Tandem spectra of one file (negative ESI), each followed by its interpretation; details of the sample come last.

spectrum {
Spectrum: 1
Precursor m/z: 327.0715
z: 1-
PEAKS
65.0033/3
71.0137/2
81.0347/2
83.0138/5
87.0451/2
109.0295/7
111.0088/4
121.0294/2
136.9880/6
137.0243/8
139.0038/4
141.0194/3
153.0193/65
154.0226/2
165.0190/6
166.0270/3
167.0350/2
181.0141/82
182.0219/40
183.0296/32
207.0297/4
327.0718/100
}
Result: Ion C14H15O9-, likely [M-H]- of C14H16O9; structure open. (p = 0.96). Collision energy 27.5.
Fragment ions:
  83.0138 C4H3O2-
  109.0295 C6H5O2-
  111.0088 C5H3O3-
  137.0243 C7H5O3-
  141.0194 C6H5O4-
  153.0193 C7H5O4-
  165.0190 C8H5O4-
  181.0141 C8H5O5-
  182.0219 C8H6O5-•
  183.0296 C8H7O5-
  207.0297 C10H7O5-
  327.0718 precursor

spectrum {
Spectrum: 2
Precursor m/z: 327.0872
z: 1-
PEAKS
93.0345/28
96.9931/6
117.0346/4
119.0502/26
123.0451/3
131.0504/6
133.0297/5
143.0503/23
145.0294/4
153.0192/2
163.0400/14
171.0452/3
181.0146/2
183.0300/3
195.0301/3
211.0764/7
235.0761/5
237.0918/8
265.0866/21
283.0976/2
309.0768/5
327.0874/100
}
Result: Composition C18H15O6-; not identified further. (p = 1.00). Collision energy 27.5.
Fragment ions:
  93.0345 C6H5O-
  96.9931 C4HO3-
  117.0346 C8H5O-
  119.0502 C8H7O-
  123.0451 C7H7O2-
  131.0504 C9H7O-
  133.0297 C8H5O2-
  143.0503 C10H7O-
  145.0294 C9H5O2-
  153.0192 C7H5O4-
  163.0400 C9H7O3-
  171.0452 C11H7O2-
  181.0146 C8H5O5-
  183.0300 C8H7O5-
  195.0301 C9H7O5-
  211.0764 C14H11O2-
  235.0761 C16H11O2- loss of C2H4O4
  237.0918 C16H13O2- loss of C2H2O4
  265.0866 C17H13O3- loss of CH2O3
  283.0976 C17H15O4- loss of CO2
  309.0768 C18H13O5- loss of H2O
  327.0874 precursor

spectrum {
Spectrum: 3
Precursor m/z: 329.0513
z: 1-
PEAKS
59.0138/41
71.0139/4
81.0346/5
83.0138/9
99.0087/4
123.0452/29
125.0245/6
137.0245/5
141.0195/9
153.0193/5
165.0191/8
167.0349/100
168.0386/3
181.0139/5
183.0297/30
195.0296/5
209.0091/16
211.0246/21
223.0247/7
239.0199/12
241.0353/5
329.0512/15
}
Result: Ion C13H13O10-, likely [M-H]- of C13H14O10; structure open. (p = 0.98). Collision energy 27.5.
Fragment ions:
  59.0138 C2H3O2-
  71.0139 C3H3O2-
  81.0346 C5H5O-
  83.0138 C4H3O2-
  99.0087 C4H3O3-
  123.0452 C7H7O2-
  125.0245 C6H5O3-
  137.0245 C7H5O3-
  141.0195 C6H5O4-
  153.0193 C7H5O4-
  165.0191 C8H5O4-
  167.0349 C8H7O4-
  181.0139 C8H5O5-
  183.0297 C8H7O5-
  195.0296 C9H7O5-
  209.0091 C9H5O6-
  211.0246 C9H7O6-
  223.0247 C10H7O6-
  239.0199 C10H7O7- loss of C3H6O3
  241.0353 C10H9O7- loss of C3H4O3
  329.0512 precursor

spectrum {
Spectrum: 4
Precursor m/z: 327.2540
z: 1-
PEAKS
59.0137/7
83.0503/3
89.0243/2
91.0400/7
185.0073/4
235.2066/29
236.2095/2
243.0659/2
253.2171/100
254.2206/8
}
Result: Composition C19H35O4-; not identified further. (p = 1.00). Collision energy 27.5.
Fragment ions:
  59.0137 C2H3O2-
  91.0400 C3H7O3-
  235.2066 C16H27O- loss of C3H8O3
  253.2171 C16H29O2- loss of C3H6O2

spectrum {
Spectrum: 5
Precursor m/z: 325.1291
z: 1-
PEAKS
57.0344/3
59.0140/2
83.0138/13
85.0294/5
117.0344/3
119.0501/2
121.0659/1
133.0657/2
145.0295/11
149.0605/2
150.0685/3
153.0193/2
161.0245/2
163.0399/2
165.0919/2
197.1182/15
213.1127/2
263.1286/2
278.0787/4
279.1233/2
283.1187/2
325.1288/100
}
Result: Composition C16H21O7-; not identified further. (p = 0.98). Collision energy 27.5.
Fragment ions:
  57.0344 C3H5O-
  59.0140 C2H3O2-
  83.0138 C4H3O2-
  85.0294 C4H5O2-
  117.0344 C8H5O-
  119.0501 C8H7O-
  121.0659 C8H9O-
  133.0657 C9H9O-
  145.0295 C9H5O2-
  149.0605 C9H9O2-
  150.0685 C9H10O2-•
  153.0193 C7H5O4-
  161.0245 C9H5O3-
  163.0399 C9H7O3-
  165.0919 C10H13O2-
  197.1182 C11H17O3-
  213.1127 C11H17O4-
  263.1286 C15H19O4- loss of CH2O3
  279.1233 C15H19O5- loss of CH2O2
  283.1187 C14H19O6- loss of C2H2O
  325.1288 precursor

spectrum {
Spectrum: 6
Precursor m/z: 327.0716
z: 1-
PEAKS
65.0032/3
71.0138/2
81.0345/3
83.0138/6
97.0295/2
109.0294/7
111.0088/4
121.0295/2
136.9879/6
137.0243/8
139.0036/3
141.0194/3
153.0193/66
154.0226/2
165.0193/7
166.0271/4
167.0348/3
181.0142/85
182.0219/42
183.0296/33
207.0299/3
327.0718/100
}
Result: Ion C14H15O9-, likely [M-H]- of C14H16O9; structure open. (p = 0.96). Collision energy 27.5.
Fragment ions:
  83.0138 C4H3O2-
  109.0294 C6H5O2-
  111.0088 C5H3O3-
  137.0243 C7H5O3-
  153.0193 C7H5O4-
  165.0193 C8H5O4-
  181.0142 C8H5O5-
  182.0219 C8H6O5-•
  183.0296 C8H7O5-
  327.0718 precursor

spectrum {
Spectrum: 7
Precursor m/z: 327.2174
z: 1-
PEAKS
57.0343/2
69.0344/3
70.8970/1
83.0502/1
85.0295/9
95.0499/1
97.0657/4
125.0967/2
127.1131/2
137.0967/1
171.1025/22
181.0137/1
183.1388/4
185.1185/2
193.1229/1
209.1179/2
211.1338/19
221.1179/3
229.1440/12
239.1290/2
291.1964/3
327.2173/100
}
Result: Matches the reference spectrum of FA 18:2;O3: C18H32O5, ion [M-H]-. Only the carbons, unsaturation and extra oxygens of the chain are known. Collision energy 27.5.
Fragment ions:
  85.0295 C4H5O2-
  97.0657 C6H9O-
  125.0967 C8H13O-
  127.1131 C8H15O-
  137.0967 C9H13O-
  171.1025 C9H15O3-
  183.1388 C11H19O2-
  185.1185 C10H17O3-
  193.1229 C12H17O2-
  209.1179 C12H17O3-
  211.1338 C12H19O3-
  229.1440 C12H21O4- loss of C6H10O
  239.1290 C13H19O4- loss of C5H12O
  291.1964 C18H27O3- loss of 2 H2O
  327.2173 precursor

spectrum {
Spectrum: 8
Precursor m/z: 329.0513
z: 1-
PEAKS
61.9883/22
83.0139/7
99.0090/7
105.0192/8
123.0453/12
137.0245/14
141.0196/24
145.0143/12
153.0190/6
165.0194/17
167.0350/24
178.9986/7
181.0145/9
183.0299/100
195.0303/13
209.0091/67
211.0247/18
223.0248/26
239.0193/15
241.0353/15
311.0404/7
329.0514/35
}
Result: Composition C13H13O10-; not identified further. (p = 1.00). Collision energy 27.5.
Fragment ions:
  83.0139 C4H3O2-
  99.0090 C4H3O3-
  105.0192 C3H5O4-
  123.0453 C7H7O2-
  137.0245 C7H5O3-
  141.0196 C6H5O4-
  145.0143 C5H5O5-
  153.0190 C7H5O4-
  165.0194 C8H5O4-
  167.0350 C8H7O4-
  181.0145 C8H5O5-
  183.0299 C8H7O5-
  195.0303 C9H7O5-
  209.0091 C9H5O6-
  211.0247 C9H7O6-
  223.0248 C10H7O6-
  239.0193 C10H7O7- loss of C3H6O3
  241.0353 C10H9O7- loss of C3H4O3
  311.0404 C13H11O9- loss of H2O
  329.0514 precursor

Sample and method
Study organism: Pleuropterus multiflorus
Acquired on: Q Exactive
Project: Reference metabolome of Pleuropterus multiflorus, several tissues, redundant spectra removed
